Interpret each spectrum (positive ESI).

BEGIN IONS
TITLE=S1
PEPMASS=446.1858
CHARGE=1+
66.0327 96
77.0376 53
93.0447 654 C5H5N2+
100.1118 808 C6H14N+
103.0548 488 C8H7+
104.0599 53
105.0456 63 C6H5N2+
119.0492 59 C8H7O+
119.0734 52
120.0559 233 C6H6N3+
121.0394 195 C6H5N2O+
121.0625 52
131.0615 282
150.0662 165 C7H8N3O+
166.0349 52
167.0164 999 C8H7O2S+
168.0201 74
195.0933 59
222.1013 104
240.1135 113
256.1089 173
286.0640 291 C14H12N3O2S+
287.0686 78
304.0750 593 C14H14N3O3S+
305.0797 121
321.1015 997 C14H17N4O3S+
322.1024 172
347.0806 213 C15H15N4O4S+ loss of C6H13N
END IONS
Likely formula C21H27N5O4S ([M+H]+, ion C21H28N5O4S+). Likely class: Benzene and substituted derivatives. Observed at 12.3 min.

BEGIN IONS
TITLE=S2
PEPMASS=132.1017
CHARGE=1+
45.0505 69
56.9641 69
57.0574 135
58.0641 125
62.9807 254
70.0635 160
78.9968 81
86.0960 999 C5H12N+ loss of CH2O2
87.0999 97
90.9071 50
97.0103 110
END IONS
Likely formula C6H13NO2 ([M+H]+, ion C6H14NO2+). Observed at 11.3 min.
Candidates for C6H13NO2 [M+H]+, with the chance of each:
  Leucine, CC(C)CC(N)C(=O)O 0.18
  Isoleucine, CCC(C)C(N)C(=O)O 0.04
  none of these 0.78

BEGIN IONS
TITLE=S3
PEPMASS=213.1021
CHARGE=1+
70.0656 93 C4H8N+
71.0688 103
75.0243 88
82.0725 75
86.0240 85
88.0222 134
106.0666 108
107.0874 95
113.0388 103 C9H5+
117.0579 165 C8H7N+•
129.0725 80
140.0495 194 C10H6N+ loss of C3H7NO
140.1421 101
141.0527 90
144.0650 101
155.0563 106
167.0596 387 C11H7N2+ loss of C2H6O
168.0579 90 C12H8O+•
169.0765 627 C11H9N2+ loss of C2H4O
170.0843 418 C11H10N2+•
185.0701 80 C11H9N2O+ loss of C2H4
185.0894 83
194.9566 83
195.0547 163
196.0591 85
198.0785 274 C12H10N2O+•
199.0862 137 C12H11N2O+ loss of CH2
213.1033 999 precursor
END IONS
Likely formula C13H12N2O ([M+H]+, ion C13H13N2O+). Observed at 11.4 min.
Candidates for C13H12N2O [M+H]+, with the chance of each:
  6-Methoxyharman, COc1ccc2[nH]c3c(C)nccc3c2c1 0.32
  Harmine, COc1ccc2c(c1)[nH]c1c(C)nccc12 0.18
  COc1ccc2nc3c(C)[nH]ccc-3c2c1 (in silico) 0.04
  none of these 0.46

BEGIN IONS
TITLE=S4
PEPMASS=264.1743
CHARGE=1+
70.0648 132 C4H8N+
91.0541 999 C7H7+ benzyl/tropylium
92.0576 50
105.0700 857 C8H9+
106.0735 61
115.0545 159 C9H7+
117.0702 794 C9H9+
118.0737 55
128.0622 76
129.0698 141 C10H9+
141.0702 69 C11H9+
155.0858 247 C12H11+
165.0705 65 C13H9+ loss of C6H13N
178.0778 233 C14H10+•
179.0850 142 C14H11+ loss of C5H11N
189.0700 105
190.0774 59
191.0855 519 C15H11+ loss of C4H11N
192.0907 70
202.0779 195
203.0850 157
204.0925 81
205.1012 167 C16H13+ loss of C3H9N
217.1009 60
218.1089 171 C17H14+•
233.1326 988 C18H17+ loss of CH5N
234.1358 172
264.1748 297 precursor
END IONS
C19H21N, seen as [M+H]+. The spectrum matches Nortriptyline, CNCCC=C1c2ccccc2CCc2ccccc21 (MSI level 2). Observed at 11.3 min.

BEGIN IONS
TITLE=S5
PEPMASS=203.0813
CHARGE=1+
54.0336 80 C3H4N+
57.0689 42
77.0408 74
82.0285 59 C4H4NO+
84.0810 87
84.9586 80
90.0336 112
91.0545 72
103.0532 176
105.0370 57
113.0385 99 C9H5+ loss of C2H6N2O2
115.0557 72
118.0654 61
124.0393 63
128.0491 93 C9H6N+ loss of C2H5NO2
130.0390 44
130.0656 207 C9H8N+ loss of C2H3NO2
131.0367 87
139.0440 85
140.0486 63 C10H6N+ loss of CH5NO2
152.9663 59
155.0602 226 C10H7N2+ loss of CH4O2
156.0708 83
158.0610 40 C10H8NO+ loss of CH3NO
181.0774 80
184.0607 159
185.0710 999 C11H9N2O+ loss of H2O
203.0807 677 precursor
END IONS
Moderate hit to Vasicinone, O=c1c2ccccc2nc2n1CCC2O; C11H10N2O2 as [M+H]+. The formula is firmer than the structure. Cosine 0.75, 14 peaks. Observed at 11.5 min.

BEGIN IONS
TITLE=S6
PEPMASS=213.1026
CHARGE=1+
50.0133 99
56.9650 122
57.0738 145
58.9609 118
69.0695 197 C5H9+
70.0669 214
74.9303 66
77.0384 128 C6H5+
80.0466 131
84.9601 177
86.0124 102
89.0380 102 C7H5+
98.0593 214 C5H8NO+
114.0440 125
114.0973 141
115.0549 286 C9H7+ loss of C4H6N2O
118.0652 108 C8H8N+ loss of C5H5NO
140.0496 408 C10H6N+ loss of C3H7NO
141.0558 161
145.0768 108 C9H9N2+ loss of C4H4O
153.0648 79
155.0587 135
168.0632 102
169.0779 500
170.0847 999 C11H10N2+•
171.0837 164
196.2100 72
198.0798 486 C12H10N2O+•
END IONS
Likely formula C13H12N2O ([M+H]+, ion C13H13N2O+). Observed at 11.6 min.
Candidates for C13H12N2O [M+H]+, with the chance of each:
  Harmine, COc1ccc2c(c1)[nH]c1c(C)nccc12 0.34
  6-Methoxyharman, COc1ccc2[nH]c3c(C)nccc3c2c1 0.09
  none of these 0.57

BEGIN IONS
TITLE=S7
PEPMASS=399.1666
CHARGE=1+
57.0571 52
70.0646 63 C4H8N+
83.0623 62
86.0952 56
97.0656 58 C6H9O+
116.0707 35
126.8951 42
140.0502 108 C10H6N+
167.0605 999 C11H7N2+
168.0653 131
181.0730 35
182.0779 45 C4H12N3O5+
185.0748 37
194.0728 102 C14H10O+•
195.0528 37
197.0702 35
206.0790 40
212.0771 49
214.1244 42
227.1383 52
254.0770 55 C10H12N3O5+
266.1279 846 C16H16N3O+
267.1333 160
271.1249 48
280.8963 50
294.1229 72 C17H16N3O2+
368.8124 27
399.1657 40 precursor
END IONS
Likely formula C20H22N4O5 ([M+H]+, ion C20H23N4O5+). Observed at 12.2 min.
Candidates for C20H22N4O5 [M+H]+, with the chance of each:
  CC(C)C(NC(=O)c1cc2c(cn1)[nH]c1ccccc12)C(=O)NC(CO)C(=O)O (in silico) 0.21
  none of these 0.79

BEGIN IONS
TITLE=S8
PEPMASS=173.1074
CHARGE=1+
55.0541 41 C4H7+
67.0541 29 C5H7+
74.0590 27
77.0382 46 C6H5+ loss of C5H8N2
104.0506 46
105.0457 93 C6H5N2+ loss of C5H8
106.0655 61 C7H8N+ loss of C4H5N
117.0574 39 C8H7N+•
128.0633 40
130.0662 30 C9H8N+ loss of C2H5N
130.9038 50
132.0065 30
142.0722 73
144.0688 189 C9H8N2+•
157.0746 26
158.0826 46
171.0920 56
173.1078 999 precursor
END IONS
Ion formula C11H13N2+; adduct and structure open. Observed at 11.4 min.

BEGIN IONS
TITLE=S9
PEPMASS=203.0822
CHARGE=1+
51.0225 65
58.0642 53
65.0380 33
77.0398 53
84.9589 73
92.0492 56 C6H6N+
99.0614 50
101.0018 42
105.0441 42 C6H5N2+ loss of C5H6O2
115.0537 50 C9H7+ loss of C2H4N2O2
124.9695 58
129.0445 37 C8H5N2+ loss of C3H6O2
130.0410 61
130.0658 110 C9H8N+ loss of C2H3NO2
141.0539 40
143.0737 47
146.0735 52
156.0675 37
157.0738 110
158.0603 40 C10H8NO+ loss of CH3NO
159.0547 40
184.0637 114 C11H8N2O+•
185.0711 999 C11H9N2O+ loss of H2O
185.1281 53
186.0768 95
198.2133 62
198.2552 50
203.0816 223 precursor
END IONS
Formula C11H10N2O2, ion [M+H]+. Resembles Vasicinone (O=c1c2ccccc2nc2n1CCC2O) but not peak for peak; possibly an isomer. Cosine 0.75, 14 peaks. Observed at 12.1 min.

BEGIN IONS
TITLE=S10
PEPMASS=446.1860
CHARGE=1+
66.0333 73 C4H4N+
77.0378 83 C6H5+
83.0851 135 C6H11+
93.0450 444 C5H5N2+
100.1122 684 C6H14N+
101.1158 60
103.0549 423 C8H7+
111.0556 62 C5H7N2O+
119.0496 68 C8H7O+
119.0732 52
120.0566 141
120.0818 42 C8H10N+
121.0401 178 C6H5N2O+
131.0607 385 C8H7N2+
139.0501 38
150.0662 112 C7H8N3O+
167.0164 984 C8H7O2S+
168.0196 77
240.1138 58
256.1086 166
286.0645 381 C14H12N3O2S+
287.0678 43
304.0747 525 C14H14N3O3S+
305.0785 98
321.1026 999 C14H17N4O3S+
322.1049 164
347.0815 242 C15H15N4O4S+ loss of C6H13N
348.0830 41
END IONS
Likely formula C21H27N5O4S ([M+H]+, ion C21H28N5O4S+). Observed at 12.3 min.

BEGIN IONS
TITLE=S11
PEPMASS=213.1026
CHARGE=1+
67.0531 77
69.0333 51 C4H5O+
97.9896 54
109.1024 54
116.0574 45
116.9682 41
117.0710 51
128.0493 59 C9H6N+ loss of C4H7NO
142.0683 72
145.0169 38
152.0488 45 C11H6N+ loss of C2H7NO
153.0670 59
154.0356 48
154.0710 75
156.0646 60
156.9588 44
167.0635 47
168.0677 42
169.0761 427 C11H9N2+ loss of C2H4O
170.0843 446 C11H10N2+•
176.0061 42
182.0886 45
183.0846 59
194.1129 41
195.9104 57
198.0616 57
198.0798 352 C12H10N2O+•
213.1024 999 precursor
END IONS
Likely formula C13H12N2O ([M+H]+, ion C13H13N2O+). Observed at 11.6 min.
Candidates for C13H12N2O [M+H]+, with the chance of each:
  Harmine, COc1ccc2c(c1)[nH]c1c(C)nccc12 0.34
  6-Methoxyharman, COc1ccc2[nH]c3c(C)nccc3c2c1 0.08
  none of these 0.58

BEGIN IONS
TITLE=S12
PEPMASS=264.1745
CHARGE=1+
70.0644 93 C4H8N+
91.0544 721 C7H7+
92.0578 140
103.0542 100 C8H7+
105.0443 103
105.0699 853 C8H9+
115.0556 219
117.0702 969 C9H9+
128.0618 76
138.9895 130
155.0865 233 C12H11+
178.0786 99
179.0896 133
189.0700 130
190.0795 125
191.0866 405 C15H11+ loss of C4H11N
192.0900 88
202.0791 163
203.0850 282
204.0929 83
205.1005 305 C16H13+ loss of C3H9N
207.1171 83 C16H15+ loss of C3H7N
215.0853 145
217.1004 74
218.1086 195 C17H14+•
233.1323 999 C18H17+ loss of CH5N
234.1370 178
264.1761 182 precursor
END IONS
Ion formula C19H22N+; adduct and structure open. Observed at 11.5 min.

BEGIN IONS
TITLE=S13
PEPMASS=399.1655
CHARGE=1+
68.9955 42
69.0689 69
111.0482 67
145.1051 55
167.0602 880 C11H7N2+
167.1142 61 C4H15N4O3+
168.0637 143
185.0726 84
186.0732 88
186.1272 55 C13H16N+
195.0554 227 C12H7N2O+
222.1116 69 C12H16NO3+
229.0383 31
248.1165 65
264.9068 38
265.0998 50
266.1276 999 C16H16N3O+
267.1282 157
267.1426 48
268.0575 55
268.1379 76
275.1112 67
294.1260 59
315.3699 36
323.2305 57
334.1599 52
344.1753 75
394.9525 46
END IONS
Likely formula C20H22N4O5 ([M+H]+, ion C20H23N4O5+). Observed at 12.2 min.
Candidates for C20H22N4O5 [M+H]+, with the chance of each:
  CC(C)C(NC(=O)c1cc2c(cn1)[nH]c1ccccc12)C(=O)NC(CO)C(=O)O (in silico) 0.21
  none of these 0.79

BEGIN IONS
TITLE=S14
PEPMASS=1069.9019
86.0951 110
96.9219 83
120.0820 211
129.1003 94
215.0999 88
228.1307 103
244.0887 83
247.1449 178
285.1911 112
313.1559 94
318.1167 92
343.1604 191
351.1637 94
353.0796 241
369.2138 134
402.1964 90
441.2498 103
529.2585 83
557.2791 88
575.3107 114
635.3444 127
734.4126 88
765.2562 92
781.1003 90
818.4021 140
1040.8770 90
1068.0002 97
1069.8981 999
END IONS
Not annotated. Observed at 11.8 min.

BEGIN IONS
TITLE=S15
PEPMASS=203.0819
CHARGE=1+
77.0382 131 C6H5+
84.9584 54
91.0536 74 C7H7+
92.0511 69
96.9854 64
103.9956 64
117.0575 56
120.9576 46
130.0647 174 C9H8N+ loss of C2H3NO2
135.0008 38
143.0712 49
155.0644 61
158.0500 23
158.0605 62 C10H8NO+ loss of CH3NO
167.0601 84 C11H7N2+ loss of 2 H2O
181.1761 82
184.0592 46
185.0721 999 C11H9N2O+ loss of H2O
186.0743 46
203.0809 477 precursor
END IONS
Vasicinone, O=c1c2ccccc2nc2n1CCC2O or a close isomer (C11H10N2O2, [M+H]+). Likely class: Diazanaphthalenes. Observed at 11.3 min.
Candidates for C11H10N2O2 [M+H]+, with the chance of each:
  Vasicinone, O=c1c2ccccc2nc2n1CCC2O 0.42
  none of these 0.58

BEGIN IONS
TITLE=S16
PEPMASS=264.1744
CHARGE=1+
70.0645 166 C4H8N+
91.0541 999 C7H7+ benzyl/tropylium
92.0579 34
105.0702 751 C8H9+
106.0739 63
115.0547 115 C9H7+
117.0703 799 C9H9+
118.0741 37
128.0620 55
129.0705 116 C10H9+
141.0700 43 C11H9+
155.0857 230 C12H11+
178.0775 222 C14H10+•
179.0855 142 C14H11+ loss of C5H11N
189.0706 56
190.0768 33
191.0860 420 C15H11+ loss of C4H11N
192.0906 66
193.1008 34 C15H13+ loss of C4H9N
202.0778 122
203.0859 91
204.0930 86
205.1012 195 C16H13+ loss of C3H9N
217.1017 42
218.1092 153 C17H14+•
233.1325 938 C18H17+ loss of CH5N
234.1362 178
264.1756 248 precursor
END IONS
[M+H]+, C19H21N, CNCCC=C1c2ccccc2CCc2ccccc21, Nortriptyline [level 2]. Observed at 11.3 min.

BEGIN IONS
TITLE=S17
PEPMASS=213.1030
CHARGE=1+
76.9269 51
80.0497 149
115.0532 288
118.0654 62 C8H8N+ loss of C5H5NO
140.0506 92
143.0741 128
144.0803 98 C10H10N+ loss of C3H3NO
161.1013 137
168.0609 68
169.0762 969 C11H9N2+ loss of C2H4O
170.0840 348 C11H10N2+•
171.0891 140
193.0756 128
198.0778 351 C12H10N2O+•
199.0855 95 C12H11N2O+ loss of CH2
213.1024 999 precursor
END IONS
[M+H]+ of C13H12N2O. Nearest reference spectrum Harmine, COc1ccc2c(c1)[nH]c1c(C)nccc12; the fit is partial, so an isomer is as likely. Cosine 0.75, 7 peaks. Observed at 12.0 min.

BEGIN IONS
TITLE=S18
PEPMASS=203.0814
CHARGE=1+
74.0135 32
77.0373 76
82.0279 73 C4H4NO+
90.0322 31
103.0547 44
112.0111 22
115.0521 20
117.0439 38
117.0575 25
118.0503 28
129.0585 24
130.0435 23
130.0652 123 C9H8N+ loss of C2H3NO2
140.0486 32 C10H6N+ loss of CH5NO2
156.0685 23
157.0755 30 C10H9N2+ loss of CH2O2
158.0592 20 C10H8NO+ loss of CH3NO
175.0549 25
185.0713 999 C11H9N2O+ loss of H2O
186.0739 139
187.0262 23
203.0818 567 precursor
END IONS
Tentative: Vasicinone (C11H10N2O2, [M+H]+), O=c1c2ccccc2nc2n1CCC2O, or a close isomer. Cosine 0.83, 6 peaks. Observed at 11.7 min.

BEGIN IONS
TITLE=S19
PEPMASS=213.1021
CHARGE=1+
71.0715 156
81.0340 83 C5H5O+
84.9584 124
101.0402 159
110.1021 90
111.0416 86
115.0549 97 C9H7+ loss of C4H6N2O
129.0552 104
139.0590 66
140.0530 104
142.0651 149 C10H8N+ loss of C3H5NO
143.0715 90
155.0815 93
167.0599 93 C11H7N2+ loss of C2H6O
169.0764 553 C11H9N2+ loss of C2H4O
170.0835 432 C11H10N2+•
183.0907 80 C12H11N2+ loss of CH2O
198.0789 657 C12H10N2O+•
213.1012 999 precursor
END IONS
Likely formula C13H12N2O ([M+H]+, ion C13H13N2O+). Observed at 11.3 min.
Candidates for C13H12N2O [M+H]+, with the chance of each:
  Harmine, COc1ccc2c(c1)[nH]c1c(C)nccc12 0.34
  6-Methoxyharman, COc1ccc2[nH]c3c(C)nccc3c2c1 0.11
  7-methoxy-1-methyl-5H-pyrido[4,3-b]indole, COc1ccc2c(c1)[nH]c1ccnc(C)c12 0.03
  none of these 0.52

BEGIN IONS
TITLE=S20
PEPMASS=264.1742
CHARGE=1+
70.0646 138 C4H8N+
91.0541 999 C7H7+ benzyl/tropylium
92.0574 51
105.0701 808 C8H9+
106.0734 55
115.0542 121 C9H7+
117.0702 755 C9H9+
118.0739 75
128.0626 69
129.0702 121 C10H9+
141.0699 65 C11H9+
155.0861 219 C12H11+
165.0698 50 C13H9+ loss of C6H13N
178.0779 195 C14H10+•
179.0853 151 C14H11+ loss of C5H11N
189.0706 54
190.0769 55
191.0859 522 C15H11+ loss of C4H11N
192.0912 77
202.0774 176
203.0850 164
204.0928 76
205.1011 219 C16H13+ loss of C3H9N
217.1006 64
218.1093 173 C17H14+•
233.1325 980 C18H17+ loss of CH5N
234.1362 144
264.1750 302 precursor
END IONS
Nortriptyline, C19H21N, [M+H]+, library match (level 2). SMILES CNCCC=C1c2ccccc2CCc2ccccc21. Observed at 11.3 min.

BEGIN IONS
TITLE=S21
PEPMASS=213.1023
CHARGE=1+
63.0214 103
65.0369 114
66.0470 108
70.0644 563 C4H8N+
72.0446 72 C3H6NO+
74.9301 75
77.0398 95
86.0951 116
87.0226 90
89.0388 261 C7H5+
91.0566 108
115.0537 276 C9H7+ loss of C4H6N2O
116.0492 77 C8H6N+ loss of C5H7NO
117.0579 95
121.0659 98
140.0501 126 C10H6N+ loss of C3H7NO
142.1175 93
153.0683 98
154.0664 54
155.1563 70
169.0768 341 C11H9N2+ loss of C2H4O
170.0848 999 C11H10N2+•
171.0879 305
173.0943 88
174.1122 101
181.0734 101
198.0777 142 C12H10N2O+•
200.0886 75
END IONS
Likely formula C13H12N2O ([M+H]+, ion C13H13N2O+). Observed at 12.0 min.
Candidates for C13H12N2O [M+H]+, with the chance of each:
  Harmine, COc1ccc2c(c1)[nH]c1c(C)nccc12 0.25
  6-Methoxyharman, COc1ccc2[nH]c3c(C)nccc3c2c1 0.14
  none of these 0.61

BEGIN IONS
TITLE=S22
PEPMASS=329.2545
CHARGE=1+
60.0553 205
70.0650 999 C4H8N+
71.0490 53 C4H7O+
72.0795 183
85.1008 140 C6H13+
97.0778 71
98.9821 73
112.0871 216 C5H10N3+
113.0711 85 C5H9N2O+
114.1022 136 C5H12N3+
115.0865 300 C5H11N2O+
116.0692 185
141.0653 89 C6H9N2O2+
144.0494 73
158.0933 756 C6H12N3O2+
172.1746 54
175.1193 616 C6H15N4O2+
234.1497 76
247.0679 60
269.2253 122
270.2072 507 C15H28NO3+ loss of CH5N3
271.2084 73
282.0898 67
287.1639 64
294.2201 58
312.2292 173 C16H30N3O3+ loss of NH3
313.2365 80
329.2578 474 precursor
END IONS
Level 3: C16H32N4O3 | [M+H]+ | C10:0 N-Acyl Arginine or isomer | CCCCCCCCCC(=O)NC(CCCN=C(N)N)C(=O)O. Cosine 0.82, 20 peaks. Observed at 11.2 min.

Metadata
Organism: Pseudomonas aeruginosa
Mass spectrometer: timsTOF Pro
Study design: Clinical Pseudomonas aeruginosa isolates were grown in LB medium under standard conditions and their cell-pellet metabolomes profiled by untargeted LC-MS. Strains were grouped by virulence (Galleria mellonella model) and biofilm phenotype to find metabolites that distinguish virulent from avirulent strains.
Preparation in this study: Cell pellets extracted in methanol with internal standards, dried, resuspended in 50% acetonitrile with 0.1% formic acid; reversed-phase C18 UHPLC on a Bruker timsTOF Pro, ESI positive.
Sample metadata: material: bacterial cell pellet; strain: isolate F1764; method: reversed-phase C18 LC-MS, ESI positive, timsTOF Pro; extract: methanol; medium: LB medium; time: grown to OD600 about 2
Study: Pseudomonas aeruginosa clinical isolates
Tags: Pseudomonas aeruginosa
